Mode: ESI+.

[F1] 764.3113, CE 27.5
65.039|0.18 [C5H5+]
91.055|0.05 [C7H7+]
93.034|0.11 [C6H5O+]
110.036|0.19 [C6H6O2+•]
111.044|0.25 [C6H7O2+]
119.049|0.04 [C8H7O+]
121.028|0.18 [C7H5O2+]
125.060|0.23 [C7H9O2+]
133.028|0.05 [C8H5O2+]
137.060|0.06 [C8H9O2+]
147.044|0.04 [C9H7O2+]
153.054|1.00 [C8H9O3+]
159.081|0.05 [C11H11O+]
161.060|0.04 [C10H9O2+]
167.070|0.11 [C9H11O3+]
175.075|0.05 [C11H11O2+]
216.078|0.06
219.080|0.05 [C16H11O+]
236.082|0.05
239.070|0.05 [C15H11O3+]
247.097|0.13 [C14H15O4+]
251.106|0.07 [C17H15O2+]
253.085|0.13 [C16H13O3+]
269.116|0.06 [C17H17O3+]
279.101|0.06 [C18H15O3+]
297.112|0.09 [C18H17O4+]
307.096|0.17 [C19H15O4+]
325.106|0.51 [C19H17O5+]
326.111|0.05
339.122|0.38 [C20H19O5+]
340.129|0.05
341.139|0.05 [C20H21O5+]
351.121|0.07 [C21H19O5+]
357.132|0.66 [C20H21O6+]
369.133|0.09 [C21H21O6+]
387.143|0.05 [C21H23O7+]
Assignment: C37H50NO16+; most likely C37H46O16 as [M+NH4]+. No structure assigned. Confidence 0.95.

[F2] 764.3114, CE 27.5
85.029|0.06 [C4H5O2+]
91.055|0.07 [C7H7+]
103.055|0.18 [C8H7+]
105.070|0.05 [C8H9+]
107.050|0.06 [C7H7O+]
115.054|0.06 [C9H7+]
119.049|0.05 [C8H7O+]
131.049|0.29 [C9H7O+]
133.065|0.05 [C9H9O+]
137.060|0.56 [C8H9O2+]
145.065|0.06 [C10H9O+]
147.044|0.08 [C9H7O2+]
148.052|0.11 [C9H8O2+•]
151.039|0.73 [C8H7O3+]
153.055|0.09 [C8H9O3+]
161.060|0.05 [C10H9O2+]
163.075|0.25 [C10H11O2+]
167.070|0.22 [C9H11O3+]
173.060|0.07 [C11H9O2+]
175.075|0.16 [C11H11O2+]
177.055|0.07 [C10H9O3+]
179.070|0.05 [C10H11O3+]
181.049|0.21 [C9H9O4+]
187.075|0.10 [C12H11O2+]
191.070|1.00 [C11H11O3+]
205.086|0.13 [C12H13O3+]
217.086|0.06 [C13H13O3+]
235.095|0.09
263.091|0.15 [C14H15O5+]
265.108|0.05 [C14H17O5+]
325.107|0.06 [C19H17O5+]
339.121|0.05
355.117|0.07 [C20H19O6+]
357.132|0.07
371.145|0.07 [C28H19O+]
387.143|0.68 [C21H23O7+]
Assignment: C37H50NO16+; most likely C37H46O16 as [M+NH4]+. No structure assigned. Confidence 0.96.

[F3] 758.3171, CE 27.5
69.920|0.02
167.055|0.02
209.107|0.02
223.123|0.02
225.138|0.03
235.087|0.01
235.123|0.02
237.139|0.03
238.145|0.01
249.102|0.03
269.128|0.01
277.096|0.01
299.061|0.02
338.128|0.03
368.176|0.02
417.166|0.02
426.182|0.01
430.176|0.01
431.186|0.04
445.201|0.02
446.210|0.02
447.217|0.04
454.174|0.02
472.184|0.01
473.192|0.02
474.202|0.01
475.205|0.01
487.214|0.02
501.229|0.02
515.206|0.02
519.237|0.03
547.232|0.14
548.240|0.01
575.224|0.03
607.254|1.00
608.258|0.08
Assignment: Unknown.

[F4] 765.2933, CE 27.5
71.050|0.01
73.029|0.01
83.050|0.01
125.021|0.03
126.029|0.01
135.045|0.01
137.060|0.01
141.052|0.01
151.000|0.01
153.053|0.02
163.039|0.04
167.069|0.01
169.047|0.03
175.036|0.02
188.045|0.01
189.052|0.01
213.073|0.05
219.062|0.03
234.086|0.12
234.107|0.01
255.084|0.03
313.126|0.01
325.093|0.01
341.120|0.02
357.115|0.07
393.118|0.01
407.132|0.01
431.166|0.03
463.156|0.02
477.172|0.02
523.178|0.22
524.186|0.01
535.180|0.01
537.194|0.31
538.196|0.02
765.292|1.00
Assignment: No confident match or formula.

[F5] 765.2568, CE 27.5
185.042|0.03 [C6H10NaO5+]
309.095|0.01 [C13H18NaO7+]
394.140|0.01
425.120|0.01 [C21H22NaO8+]
439.136|0.01 [C22H24NaO8+]
440.143|0.03 [C22H25NaO8+•]
441.151|0.01 [C22H26NaO8+]
449.141|0.01 [C20H26NaO10+]
573.190|0.01
587.174|0.01 [C27H32NaO13+]
601.186|0.02
603.203|0.07 [C28H36NaO13+]
765.256|1.00 [C34H46NaO18+ (precursor)]
Assignment: [M+Na]+ of C34H46O18. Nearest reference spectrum Eleutheroside E, O1C(CO)C(O)C(O)C(O)C1Oc1c(OC)cc(C2OCC3C(c4cc(OC)c(OC5OC(CO)C(O)C(O)C5O)c(OC)c4)OCC23)cc1OC; the fit is partial, so an isomer is as likely.

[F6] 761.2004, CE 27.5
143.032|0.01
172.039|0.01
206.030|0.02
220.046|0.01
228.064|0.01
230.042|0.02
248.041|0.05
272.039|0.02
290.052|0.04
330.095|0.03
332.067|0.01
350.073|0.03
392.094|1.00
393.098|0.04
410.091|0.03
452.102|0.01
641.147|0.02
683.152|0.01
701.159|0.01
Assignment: No annotation.

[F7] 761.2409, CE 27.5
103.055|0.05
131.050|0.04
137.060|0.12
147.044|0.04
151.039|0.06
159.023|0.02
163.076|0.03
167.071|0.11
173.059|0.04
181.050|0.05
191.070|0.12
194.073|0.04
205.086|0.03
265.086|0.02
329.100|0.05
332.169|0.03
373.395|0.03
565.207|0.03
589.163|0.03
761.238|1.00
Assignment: Not annotated.

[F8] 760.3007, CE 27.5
79.055|0.04 [C6H7+]
81.034|0.09 [C5H5O+]
85.029|0.06 [C4H5O2+]
97.029|0.02 [C5H5O2+]
107.049|0.09 [C7H7O+]
115.054|0.07 [C9H7+]
117.070|0.15 [C9H9+]
131.086|0.03 [C10H11+]
144.056|0.03
145.065|0.38 [C10H9O+]
155.060|0.06
156.056|0.07
159.080|0.06 [C11H11O+]
161.060|0.03 [C10H9O2+]
167.070|0.38 [C9H11O3+]
173.059|0.63 [C11H9O2+]
180.086|0.03 [C6H14NO5+]
187.075|0.06 [C12H11O2+]
190.062|0.35 [C11H10O3+•]
202.062|0.05
203.070|0.06 [C12H11O3+]
205.086|1.00 [C12H13O3+]
206.089|0.03
217.086|0.44 [C13H13O3+]
219.101|0.04 [C13H15O3+]
223.096|0.03
235.096|0.31 [C13H15O4+]
247.096|0.07 [C14H15O4+]
265.107|0.51 [C14H17O5+]
315.085|0.04
330.109|0.07
331.116|0.02
351.121|0.04
371.148|0.03
383.148|0.13 [C22H23O6+]
401.159|0.15 [C22H25O7+]
Assignment: C34H46O18, seen as [M+NH4]+. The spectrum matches Eleutheroside E, COc1cc(C2OCC3C(c4cc(OC)c(OC5OC(CO)C(O)C(O)C5O)c(OC)c4)OCC23)cc(OC)c1OC1OC(CO)C(O)C(O)C1O (MSI level 2). A positional isomer or stereoisomer could give the same spectrum.

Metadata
Study organism: Clematis chinensis
Mass spectrometer: Q Exactive
Data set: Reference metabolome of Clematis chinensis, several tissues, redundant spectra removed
